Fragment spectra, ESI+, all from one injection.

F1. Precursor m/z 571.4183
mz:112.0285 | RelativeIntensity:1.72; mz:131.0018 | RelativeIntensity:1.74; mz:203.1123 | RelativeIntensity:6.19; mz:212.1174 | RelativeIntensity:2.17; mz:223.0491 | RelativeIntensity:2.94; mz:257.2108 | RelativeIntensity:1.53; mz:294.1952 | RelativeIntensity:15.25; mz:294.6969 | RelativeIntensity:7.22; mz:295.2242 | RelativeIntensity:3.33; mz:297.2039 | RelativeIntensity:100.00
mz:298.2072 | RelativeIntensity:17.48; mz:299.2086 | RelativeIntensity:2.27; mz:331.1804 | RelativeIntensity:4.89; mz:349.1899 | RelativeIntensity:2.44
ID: Composition C30H60NaO8+; not identified further. Likely class: Glycerolipids. Confidence 0.98. Observed at 4.8 min.

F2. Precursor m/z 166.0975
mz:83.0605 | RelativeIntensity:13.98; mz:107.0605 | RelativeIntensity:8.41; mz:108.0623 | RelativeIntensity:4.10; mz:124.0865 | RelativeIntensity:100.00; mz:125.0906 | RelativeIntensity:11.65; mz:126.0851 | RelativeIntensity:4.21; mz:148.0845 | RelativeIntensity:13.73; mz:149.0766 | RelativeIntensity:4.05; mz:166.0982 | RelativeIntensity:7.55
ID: Peaks explained: 124.0865 C6H10N3+, 83.0605 C4H7N2+. C8H12N3O+; most likely C8H11N3O as [M+H]+. No structure assigned. Confidence 1.00. Observed at 10.0 min.

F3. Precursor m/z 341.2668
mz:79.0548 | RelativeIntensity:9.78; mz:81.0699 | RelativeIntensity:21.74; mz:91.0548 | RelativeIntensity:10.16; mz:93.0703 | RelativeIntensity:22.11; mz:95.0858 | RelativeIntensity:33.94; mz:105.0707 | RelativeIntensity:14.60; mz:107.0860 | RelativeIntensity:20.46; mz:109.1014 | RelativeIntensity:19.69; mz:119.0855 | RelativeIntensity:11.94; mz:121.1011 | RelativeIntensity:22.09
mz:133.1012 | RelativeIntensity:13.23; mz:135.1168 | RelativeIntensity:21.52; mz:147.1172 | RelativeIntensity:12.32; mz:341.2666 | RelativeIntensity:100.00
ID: Fragment formulas: 135.1168 C10H15+, 121.1011 C9H13+, 107.0860 C8H11+, 95.0858 C7H11+, 93.0703 C7H9+, 81.0699 C6H9+. Level 4: C18H38O4 | [M+Na]+. Observed at 5.8 min.

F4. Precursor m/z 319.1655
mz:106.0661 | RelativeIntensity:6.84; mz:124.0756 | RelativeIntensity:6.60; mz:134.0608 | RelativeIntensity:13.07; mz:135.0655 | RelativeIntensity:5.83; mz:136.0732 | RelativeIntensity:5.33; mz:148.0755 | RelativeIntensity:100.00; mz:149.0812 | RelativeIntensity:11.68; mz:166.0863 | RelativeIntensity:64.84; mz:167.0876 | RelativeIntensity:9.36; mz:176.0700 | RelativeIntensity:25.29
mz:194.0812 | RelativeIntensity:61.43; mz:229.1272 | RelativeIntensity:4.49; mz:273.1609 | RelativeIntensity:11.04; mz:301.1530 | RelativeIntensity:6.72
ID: Fragments: 166.0863 C9H12NO2+, 148.0755 C9H10NO+. C17H23N2O4+; most likely C17H22N2O4 as [M+H]+. No structure assigned. Confidence 0.87. Observed at 2.8 min.

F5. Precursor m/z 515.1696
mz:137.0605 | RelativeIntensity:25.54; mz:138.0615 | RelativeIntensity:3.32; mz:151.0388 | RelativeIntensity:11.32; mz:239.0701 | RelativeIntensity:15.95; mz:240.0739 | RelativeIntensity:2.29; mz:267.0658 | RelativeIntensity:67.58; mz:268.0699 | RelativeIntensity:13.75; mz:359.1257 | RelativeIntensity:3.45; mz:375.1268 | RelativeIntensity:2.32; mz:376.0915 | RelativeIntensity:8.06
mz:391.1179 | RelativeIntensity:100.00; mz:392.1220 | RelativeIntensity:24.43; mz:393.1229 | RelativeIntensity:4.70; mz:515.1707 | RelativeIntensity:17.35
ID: Fragment formulas: 391.1179 C23H19O6+, 267.0658 C16H11O4+. C30H27O8+; most likely C30H26O8 as [M+H]+. No structure assigned. Confidence 0.96. Observed at 3.5 min.
Possible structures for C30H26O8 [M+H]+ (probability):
Gnetulin, COc1cc(C=C2c3cc(O)cc(O)c3C(c3ccc(O)c(OC)c3)C2c2cc(O)cc(O)c2)ccc1O (0.18)
Gneafricanin F, COc1cc(C2c3c(O)cc(O)cc3C3C(c4ccc(O)c(OC)c4)c4c(O)cc(O)cc4C23)ccc1O (0.15)
COc1cc(C2c3c(O)cc(O)cc3C3c4c(O)cc(O)cc4C2C3c2ccc(O)c(OC)c2)ccc1O (0.06)
not listed (0.61)

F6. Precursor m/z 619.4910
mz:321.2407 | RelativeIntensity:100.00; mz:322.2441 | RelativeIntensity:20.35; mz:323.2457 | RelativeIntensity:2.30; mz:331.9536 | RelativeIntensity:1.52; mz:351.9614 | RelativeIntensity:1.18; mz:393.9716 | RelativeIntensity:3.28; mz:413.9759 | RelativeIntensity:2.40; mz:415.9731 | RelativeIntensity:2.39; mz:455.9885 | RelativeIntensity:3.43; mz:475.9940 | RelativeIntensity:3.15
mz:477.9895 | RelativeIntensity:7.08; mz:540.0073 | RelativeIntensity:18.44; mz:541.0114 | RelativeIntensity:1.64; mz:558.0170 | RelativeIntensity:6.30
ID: Composition C36H68NaO6+; not identified further. Confidence 0.90. Observed at 5.8 min.

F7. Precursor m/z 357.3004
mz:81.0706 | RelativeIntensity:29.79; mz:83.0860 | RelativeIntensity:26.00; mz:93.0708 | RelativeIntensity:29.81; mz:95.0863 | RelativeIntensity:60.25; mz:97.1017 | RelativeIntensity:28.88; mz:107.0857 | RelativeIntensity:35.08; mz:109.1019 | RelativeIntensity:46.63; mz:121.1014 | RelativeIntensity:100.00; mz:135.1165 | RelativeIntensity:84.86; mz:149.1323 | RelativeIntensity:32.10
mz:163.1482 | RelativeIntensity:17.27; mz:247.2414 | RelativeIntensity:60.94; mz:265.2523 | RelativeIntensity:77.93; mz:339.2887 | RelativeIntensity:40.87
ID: Main product ions: 265.2523 C18H33O+, 135.1165 C10H15+, 121.1014 C9H13+, 95.0863 C7H11+. C21H40O4, seen as [M+H]+: MG 18:1. Compound class: monoacylglycerol. Observed at 6.6 min.

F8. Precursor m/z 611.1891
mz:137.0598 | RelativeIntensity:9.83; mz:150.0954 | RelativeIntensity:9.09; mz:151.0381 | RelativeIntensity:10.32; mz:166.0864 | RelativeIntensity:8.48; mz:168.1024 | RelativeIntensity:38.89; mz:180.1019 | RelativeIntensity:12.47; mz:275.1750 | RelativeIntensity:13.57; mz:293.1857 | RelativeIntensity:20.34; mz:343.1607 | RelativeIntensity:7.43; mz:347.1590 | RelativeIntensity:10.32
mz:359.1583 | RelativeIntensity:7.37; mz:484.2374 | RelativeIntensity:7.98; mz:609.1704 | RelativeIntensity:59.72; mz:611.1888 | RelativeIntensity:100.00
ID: Fragments: 180.1019 C10H14NO2+, 150.0954 C6H16NOS+. Formula only (level 4): ion C32H28FN6O4S+; adduct uncertain. Observed at 3.3 min.

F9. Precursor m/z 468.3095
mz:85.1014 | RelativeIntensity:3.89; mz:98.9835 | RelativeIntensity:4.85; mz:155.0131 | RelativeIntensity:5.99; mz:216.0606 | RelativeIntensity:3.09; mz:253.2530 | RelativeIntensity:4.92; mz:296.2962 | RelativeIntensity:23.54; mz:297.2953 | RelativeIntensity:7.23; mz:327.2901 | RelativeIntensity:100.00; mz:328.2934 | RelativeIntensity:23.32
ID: Peaks explained: 327.2901 C20H39O3+, 296.2962 C19H38NO+, 253.2530 C17H33O+, 98.9835 H4O4P+. lysophosphatidylethanolamine; LPE 17:0; C22H46NO7P; [M+H]+. Observed at 5.2 min.
